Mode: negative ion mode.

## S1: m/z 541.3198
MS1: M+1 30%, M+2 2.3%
68.011[3.96] 79.957[53.27] 80.965[4.60] [HO3S-] 163.076[7.46] [C10H11O2-] 243.033[6.94] [C10H11O5S-] 541.319[100.00] [C29H49O7S- precursor]
Result: C29H49O7S-; most likely C29H50O7S as [M-H]-. No structure assigned. Confidence 0.94. RT = 794 s CE 30.

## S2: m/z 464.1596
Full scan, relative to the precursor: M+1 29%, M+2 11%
52.032[4.45] 60.904[5.04] 84.009[100.00] [C3H2NO2-] 96.960[31.54] [HO4S-] 149.060[16.82] [C9H9O2-] 164.954[4.97] 267.233[9.45] 361.132[13.53] [C16H25O7S-]
Result: Ion C19H30NO10S-; neutral C19H31NO10S, RDBE 5; structure open. RT = 794 s CE 30.

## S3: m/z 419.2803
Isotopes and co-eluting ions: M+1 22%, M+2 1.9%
61.988[2.95] 89.032[1.82] 95.928[2.01] 136.052[3.73] 149.061[43.95] [C9H9O2-] 191.108[5.88] [C12H15O2-] 206.149[2.07] 216.771[2.19] 227.165[4.42] [C13H23O3-] 269.213[3.99] 283.265[11.58] [C18H35O2-] 294.059[2.32] 401.268[4.63] [C25H37O4- loss of H2O] 419.280[100.00] [C25H39O5- precursor]
Result: C25H39O5-; most likely C25H40O5 as [M-H]-. No structure assigned. Class: Prenol lipids. Confidence 0.97. RT = 795 s CE 30.

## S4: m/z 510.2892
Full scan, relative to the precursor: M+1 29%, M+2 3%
79.957[2.10] 100.033[0.52] 106.981[1.55] [C2H3O3S-] 124.007[1.41] [C2H6NO3S-] 360.221[24.88] [C18H34NO4S-] 361.226[1.63] 431.993[0.58] 510.289[100.00] [C27H44NO6S- precursor]
Result: Level 4: C27H45NO6S | [M-H]-. RT = 796 s CE 30.

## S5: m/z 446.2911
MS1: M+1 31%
74.025[86.04] [C2H4NO2-] 135.045[17.75] [C8H7O2-] 446.290[100.00] [C26H40NO5- precursor]
Result: C26H40NO5-; most likely C26H41NO5 as [M-H]-. No structure assigned. Confidence 0.97. RT = 800 s CE 30.

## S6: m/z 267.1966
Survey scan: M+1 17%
59.014[88.96] [C2H3O2-] 83.050[5.92] [C5H7O-] 98.955[3.39] 117.087[3.63] 155.144[4.72] [C10H19O-] 223.206[4.54] [C15H27O- loss of CO2] 267.196[100.00] [C16H27O3- precursor]
Result: Ion formula C16H27O3-; adduct and structure open. Confidence 0.96. RT = 801 s CE 30.

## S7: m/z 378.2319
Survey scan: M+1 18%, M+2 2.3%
79.958[1.81] 106.980[1.82] 124.007[59.28] [C2H6NO3S-] 166.018[11.99] [C4H8NO4S-] 378.232[100.00] [C18H36NO5S- precursor]
Result: C18H36NO5S-; most likely C18H37NO5S as [M-H]-. No structure assigned. Class: Fatty Acyls. Confidence 1.00. RT = 802 s CE 30.
Ranked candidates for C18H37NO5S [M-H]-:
  CCCCCCCCCCCCCC(O)CC(=O)NCCS(=O)(=O)O (in silico) (0.23)
  something else (0.77)

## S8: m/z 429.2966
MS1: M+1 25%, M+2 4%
74.025[25.39] [C2H4NO2-] 87.056[41.77] [C3H7N2O-] 98.025[7.05] [C4H4NO2-] 99.056[48.07] [C4H7N2O-] 104.035[6.98] [C3H6NO3-] 117.067[12.70] [C4H9N2O2-] 129.067[16.70] [C5H9N2O2-] 131.046[6.63] [C4H7N2O3-] 141.067[25.66] [C6H9N2O2-] 159.077[6.71] [C6H11N2O3-] 173.057[21.53] [C6H9N2O4-] 342.264[3.74] [C19H36NO4- loss of C3H5NO2] 399.286[20.83] [C21H39N2O5- loss of CH2O] 429.297[100.00] [C22H41N2O6- precursor]
Result: Ion formula C22H41N2O6-; adduct and structure open. Confidence 1.00. RT = 802 s CE 30.

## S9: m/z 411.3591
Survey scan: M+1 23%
99.056[1.37] [C4H7N2O-] 145.098[28.42] [C6H13N2O2-] 282.280[1.32] [C18H36NO-] 336.811[0.72] 367.370[1.80] 411.359[100.00] [C24H47N2O3- precursor]
Result: C24H47N2O3-; most likely C24H48N2O3 as [M-H]-. No structure assigned. Confidence 0.84. RT = 804 s CE 30.
Ranked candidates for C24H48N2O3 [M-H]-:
  2-amino-6-(octadecanoylamino)hexanoic acid, CCCCCCCCCCCCCCCCCC(=O)NCCCCC(N)C(=O)O (0.22)
  Lys-C18:0, CCCCCCCCCCCCCCCCCC(=O)NC(CCCCN)C(=O)O (0.05)
  something else (0.73)

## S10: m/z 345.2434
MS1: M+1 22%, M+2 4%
59.014[5.31] [C2H3O2-] 74.962[2.31] 101.960[2.51] 114.027[2.26] 261.185[7.72] [C17H25O2- loss of C5H8O] 283.243[7.34] [C21H31- loss of CH2O3] 301.217[8.67] [C20H29O2- loss of C2H4O] 327.233[27.15] [C22H31O2- loss of H2O] 345.243[100.00] [C22H33O3- precursor]
Result: C22H33O3-; most likely C22H34O3 as [M-H]-. No structure assigned. Confidence 0.99. RT = 806 s CE 30.

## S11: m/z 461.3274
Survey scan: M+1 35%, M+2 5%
113.088[2.04] 136.053[26.61] [C8H8O2-•] 149.061[8.47] [C9H9O2-] 162.068[2.60] 222.884[2.93] 341.934[2.35] 402.314[2.69] [C26H42O3-•] 417.338[9.34] [C27H45O3- loss of CO2] 442.801[2.20] 461.327[100.00] [C28H45O5- precursor]
Result: C28H45O5-; most likely C28H46O5 as [M-H]-. No structure assigned. Confidence 0.97. RT = 809 s CE 30.

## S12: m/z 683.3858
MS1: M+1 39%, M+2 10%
59.014[21.81] [C2H3O2-] 71.014[26.56] [C3H3O2-] 73.029[6.77] [C3H5O2-] 85.029[6.81] [C4H5O2-] 89.024[17.14] [C3H5O3-] 101.024[28.47] [C4H5O3-] 113.024[11.81] [C5H5O3-] 221.067[26.34] [C8H13O7-] 235.082[12.26] [C9H15O7-] 249.060[19.12] [C9H13O8-] 323.097[8.26] [C12H19O10-] 475.327[8.77] [C25H47O8-] 637.380[100.00] [C31H57O13- loss of CH2O2] 638.381[14.83]
Result: Ion formula C32H59O15-; adduct and structure open. Confidence 0.93. RT = 812 s CE 30.

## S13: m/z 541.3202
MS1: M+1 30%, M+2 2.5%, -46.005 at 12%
79.957[49.63] 80.965[4.46] [HO3S-] 120.081[1.48] 163.076[7.53] [C10H11O2-] 182.911[1.44] 219.997[1.16] 232.888[1.23] 243.033[6.81] [C10H11O5S-] 306.383[1.34] 385.218[1.20] 456.468[1.49] 503.512[1.40] 541.320[100.00] [C29H49O7S- precursor]
Result: Ion formula C29H49O7S-; adduct and structure open. Confidence 0.94. RT = 814 s CE 30.

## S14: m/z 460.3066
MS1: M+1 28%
74.025[89.84] [C2H4NO2-] 149.061[20.08] [C9H9O2-] 310.239[2.20] 460.306[100.00] [C27H42NO5- precursor]
Result: Ion formula C27H42NO5-; adduct and structure open. Confidence 0.92. RT = 814 s CE 30.

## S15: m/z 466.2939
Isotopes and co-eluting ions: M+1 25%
78.959[7.72] [O3P-] 96.960[3.57] 140.012[4.59] [C2H7NO4P-] 196.038[9.96] [C5H11NO5P-] 269.248[100.00] [C17H33O2-] 270.252[6.65] 466.294[50.29] [C22H45NO7P- precursor]
Result: Fragments are those of a lysophosphatidylethanolamine. Mass fits LPE 17:0, C22H46NO7P, as [M-H]-. Branching and the place of the chain on the backbone are not determined. RT = 818 s CE 30.

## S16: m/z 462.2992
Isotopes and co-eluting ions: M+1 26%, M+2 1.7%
59.051[1.63] 78.959[42.94] [O3P-] 96.960[2.33] 140.012[25.88] [C2H7NO4P-] 152.996[2.77] [C3H6O5P-] 153.161[1.70] 192.141[1.69] 196.038[33.84] [C5H11NO5P-] 265.254[11.03] [C18H33O-] 299.210[1.86] 401.245[3.43] [C21H38O5P- loss of C2H7NO] 462.298[100.00] [C23H45NO6P- precursor]
Result: Ion formula C23H45NO6P-; adduct and structure open. Confidence 1.00. RT = 820 s CE 30.

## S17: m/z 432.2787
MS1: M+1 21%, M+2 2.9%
68.045[7.60] 78.959[3.00] 89.006[11.36] [C3H5OS-] 107.017[100.00] [C3H7O2S-] 237.222[2.10] 324.255[6.62] [C19H34NO3-] 432.278[42.31] [C22H42NO5S- precursor]
Result: C22H42NO5S-; most likely C22H43NO5S as [M-H]-. No structure assigned. Confidence 0.97. RT = 828 s CE 30.
Ranked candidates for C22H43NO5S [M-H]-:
  CCCCCCCCCCCCCCCC(=O)NC(CSCC(O)CO)C(=O)O (0.49)
  CCCCCCCCCCCCCCCC(=O)NC(CSC(CO)CO)C(=O)O (0.06)
  something else (0.45)

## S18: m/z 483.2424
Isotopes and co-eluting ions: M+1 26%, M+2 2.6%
63.899[0.90] 67.998[5.46] 79.957[23.72] 96.960[6.57] [HO4S-] 136.052[3.30] [C8H8O2-•] 149.060[20.89] [C9H9O2-] 165.055[2.59] [C9H9O3-] 229.017[16.48] [C9H9O5S-] 253.216[1.12] [C16H29O2-] 255.233[9.44] [C16H31O2-] 385.274[2.36] [C25H37O3- loss of H2O4S] 403.285[20.74] [C25H39O4- loss of SO3] 404.287[1.45] 483.241[100.00] [C25H39O7S- precursor]
Result: C25H39O7S-; most likely C25H40O7S as [M-H]-. No structure assigned. Confidence 0.89. RT = 835 s CE 30.
Ranked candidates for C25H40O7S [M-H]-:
  Cc1c(OS(=O)(=O)O)cc2c(c1C)OC(C)(CCCC(C)CCCC(C)CCC(=O)O)CC2 (in silico) (0.13)
  something else (0.87)

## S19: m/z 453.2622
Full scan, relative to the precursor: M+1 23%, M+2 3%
78.959[29.27] [O3P-] 96.969[2.71] [H2O4P-] 112.985[2.96] 152.996[59.42] [C3H6O5P-] 171.006[4.54] [C3H8O6P-] 225.222[12.98] [C15H29O-] 227.033[2.58] [C6H12O7P-] 361.214[9.67] [C18H34O5P- loss of C3H8O3] 379.225[5.20] [C18H36O6P- loss of C3H6O2] 453.262[100.00] [C21H42O8P- precursor]
Result: Ion formula C21H42O8P-; adduct and structure open. Confidence 0.99. RT = 835 s CE 30.

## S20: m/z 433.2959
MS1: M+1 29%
78.959[20.08] 135.045[23.33] [C8H7O2-] 150.068[38.70] [C9H10O2-•] 162.068[81.10] [C10H10O2-•] 176.083[3.96] 177.092[100.00] [C11H13O2-] 178.095[3.27] 255.196[40.11] [C15H27O3-] 265.156[3.22] 397.275[9.25] [C26H37O3- loss of 2 H2O] 400.260[3.04] 415.284[50.15] [C26H39O4- loss of H2O] 416.289[3.24] 433.296[54.49] [C26H41O5- precursor]
Result: Ion formula C26H41O5-; adduct and structure open. Confidence 0.98. RT = 838 s CE 30.

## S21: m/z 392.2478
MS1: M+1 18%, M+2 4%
71.954[1.30] 124.007[59.62] [C2H6NO3S-] 158.065[1.70] 166.017[10.54] [C4H8NO4S-] 207.236[1.68] 392.247[100.00] [C19H38NO5S- precursor]
Result: C19H38NO5S-; most likely C19H39NO5S as [M-H]-. No structure assigned. Confidence 0.77. RT = 843 s CE 30.
Ranked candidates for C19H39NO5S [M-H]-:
  CCCCCCCCCCCCCCC(O)CC(=O)NCCS(=O)(=O)O (in silico) (0.16)
  something else (0.84)

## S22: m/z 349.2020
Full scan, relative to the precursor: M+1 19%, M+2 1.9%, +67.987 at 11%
120.021[2.07] 121.029[30.88] [C7H5O2-] 136.045[0.99] 155.144[1.98] [C10H19O-] 194.206[0.93] 305.212[3.95] [C19H29O3- loss of CO2] 349.202[100.00] [C20H29O5- precursor]
Result: C20H29O5-; most likely C20H30O5 as [M-H]-. No structure assigned. Class: Benzene and substituted derivatives. Confidence 0.80. RT = 849 s CE 30.
Ranked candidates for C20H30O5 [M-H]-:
  CCCCCCCCCCOCCOC(=O)c1ccc(C(=O)O)cc1 (in silico) (0.14)
  something else (0.86)

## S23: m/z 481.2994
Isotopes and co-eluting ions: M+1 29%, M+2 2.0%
50.072[0.65] 58.923[0.59] 67.933[1.01] 67.937[3.87] 96.960[12.27] [HO4S-] 98.087[0.56] 111.943[0.61] 292.701[0.61] 481.298[100.00] [C27H45O5S- precursor]
Result: C27H45O5S-; most likely C27H46O5S as [M-H]-. No structure assigned. Confidence 0.96. RT = 854 s CE 30.
Ranked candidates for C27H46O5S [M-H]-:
  larsucosterol, CC(CCCC(C)(C)O)C1CCC2C3CC=C4CC(OS(=O)(=O)O)CCC4(C)C3CCC12C (0.44)
  hydroxycholesterol 24-sulfate, CC(C)C(CCC(C)C1CCC2C3CC=C4CC(O)CCC4(C)C3CCC12C)OS(=O)(=O)O (0.08)
  hydroxycholesterol 3-sulfate, CC(C)C(O)CCC(C)C1CCC2C3CC=C4CC(OS(=O)(=O)O)CCC4(C)C3CCC12C (0.06)
  26-hydroxycholesterol 3-sulfate, CC(CO)CCCC(C)C1CCC2C3CC=C4CC(OS(=O)(=O)O)CCC4(C)C3CCC12C (0.03)
  CC(C)CCCC(C)C1CCC2C3CC4OC45CC(OS(=O)(=O)O)CCC5(C)C3CCC12C (0.03)
  something else (0.36)

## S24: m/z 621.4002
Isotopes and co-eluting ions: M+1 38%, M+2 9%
59.014[9.97] [C2H3O2-] 67.910[12.05] 69.048[5.44] 71.014[8.73] [C3H3O2-] 75.009[16.00] [C2H3O3-] 85.029[21.83] [C4H5O2-] 87.009[6.94] [C3H3O3-] 95.014[5.55] [C5H3O2-] 99.009[10.33] [C4H3O3-] 113.024[35.96] [C5H5O3-] 163.076[39.75] [C10H11O2-] 175.024[7.52] [C6H7O6-] 445.367[10.05] [C29H49O3-] 621.400[100.00] [C35H57O9- precursor]
Result: C35H57O9-; most likely C35H58O9 as [M-H]-. No structure assigned. Confidence 0.95. RT = 855 s CE 30.

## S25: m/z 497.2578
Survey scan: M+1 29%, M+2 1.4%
67.959[2.68] 67.962[6.53] 79.957[48.54] 80.965[4.32] [HO3S-] 96.960[5.48] [HO4S-] 150.067[2.13] 163.076[15.28] [C10H11O2-] 243.033[5.22] [C10H11O5S-] 302.841[1.34] 417.299[15.44] 418.302[1.79] 470.854[1.43] 497.257[100.00] [C26H41O7S- precursor]
Result: C26H41O7S-; most likely C26H42O7S as [M-H]-. No structure assigned. Confidence 0.99. RT = 856 s CE 30.
Ranked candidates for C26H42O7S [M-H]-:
  Cc1c(C)c2c(c(C)c1OS(=O)(=O)O)CCC(C)(CCCC(C)CCCC(C)CCC(=O)O)O2 (in silico) (0.21)
  something else (0.79)

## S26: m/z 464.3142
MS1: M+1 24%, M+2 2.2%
52.939[1.03] 68.020[3.79] 68.024[3.14] 78.959[43.48] [O3P-] 96.960[2.40] 122.002[1.72] 140.012[22.63] [C2H7NO4P-] 152.996[1.99] [C3H6O5P-] 196.038[31.10] [C5H11NO5P-] 265.252[1.25] 267.269[20.15] [C18H35O-] 403.262[3.56] [C21H40O5P- loss of C2H7NO] 464.314[100.00] [C23H47NO6P- precursor]
Result: Ion formula C23H47NO6P-; adduct and structure open. Confidence 1.00. RT = 857 s CE 30.

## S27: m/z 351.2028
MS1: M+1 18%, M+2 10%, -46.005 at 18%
50.923[5.60] 74.060[5.15] 141.966[4.40] 247.118[24.02] [C11H19O6-] 261.134[7.13] [C12H21O6- loss of C4H10O2] 305.197[100.00] [C15H29O6- loss of CH2O2]
Result: Level 4: C16H31O8-. RT = 864 s CE 30.

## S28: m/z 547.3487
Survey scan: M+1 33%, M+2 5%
59.014[18.09] [C2H3O2-] 71.014[17.02] [C3H3O2-] 101.024[33.69] [C4H5O3-] 105.043[11.38] 113.024[33.57] [C5H5O3-] 161.046[77.83] [C6H9O5-] 237.747[15.03] 372.695[16.81] 388.415[14.25] 388.465[15.54] 435.482[16.64] 501.342[100.00] [C27H49O8- loss of CH2O2]
Result: Ion formula C28H51O10-; adduct and structure open. Confidence 1.00. RT = 866 s CE 30.

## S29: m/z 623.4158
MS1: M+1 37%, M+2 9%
59.014[12.35] [C2H3O2-] 71.014[12.55] [C3H3O2-] 75.009[13.64] [C2H3O3-] 85.029[22.66] [C4H5O2-] 95.014[6.85] [C5H3O2-] 99.009[8.80] [C4H3O3-] 113.024[38.79] [C5H5O3-] 150.068[24.85] [C9H10O2-•] 175.024[8.61] [C6H7O6-] 179.108[6.20] [C11H15O2-] 432.360[9.67] [C28H48O3-•] 446.376[6.22] [C29H50O3-•] 447.383[37.50] [C29H51O3-] 623.416[100.00] [C35H59O9- precursor]
Result: Ion formula C35H59O9-; adduct and structure open. Class: Prenol lipids. Confidence 0.99. RT = 866 s CE 30.

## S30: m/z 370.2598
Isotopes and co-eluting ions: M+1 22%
61.988[49.22] 84.009[100.00] [C3H2NO2-] 143.991[13.45] 314.759[12.18]
Result: Ion formula C20H36NO5-; adduct and structure open. Confidence 0.96. RT = 868 s CE 30.

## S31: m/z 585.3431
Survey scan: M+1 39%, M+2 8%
59.014[12.89] [C2H3O2-] 65.041[7.00] 71.014[8.72] [C3H3O2-] 75.009[18.24] [C2H3O3-] 85.029[31.86] [C4H5O2-] 95.014[10.45] [C5H3O2-] 99.009[12.63] [C4H3O3-] 113.024[48.24] [C5H5O3-] 117.019[7.74] [C4H5O4-] 149.061[42.99] [C9H9O2-] 175.025[11.51] [C6H7O6-] 394.288[14.73] [C27H38O2-•] 409.310[11.77] [C28H41O2-] 585.344[100.00] [C34H49O8- precursor]
Result: Ion formula C34H49O8-; adduct and structure open. Confidence 0.98. RT = 884 s CE 30.

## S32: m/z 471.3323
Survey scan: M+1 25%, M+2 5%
57.034[3.23] [C3H5O-] 59.014[8.86] [C2H3O2-] 71.014[17.43] [C3H3O2-] 72.993[8.90] [C2HO3-] 75.009[39.40] [C2H3O3-] 83.014[1.73] [C4H3O2-] 85.029[24.77] [C4H5O2-] 87.008[7.18] [C3H3O3-] 99.009[3.42] [C4H3O3-] 113.024[15.81] [C5H5O3-] 193.035[1.92] [C6H9O7-] 318.738[1.70] 339.771[2.41] 471.332[100.00] [C26H47O7- precursor]
Result: Tentative composition C26H47O7-. Confidence 0.90. RT = 887 s CE 30.

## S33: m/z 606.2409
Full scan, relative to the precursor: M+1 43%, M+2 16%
84.009[100.00] [C3H2NO2-] 361.135[4.94] [C12H25O12-] 503.214[32.40] [C23H35O12-] 504.216[4.68]
Result: Level 4: C26H40NO15-. RT = 893 s CE 30.

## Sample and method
Instrument: Thermo Scientific Q Exactive Plus
Accession: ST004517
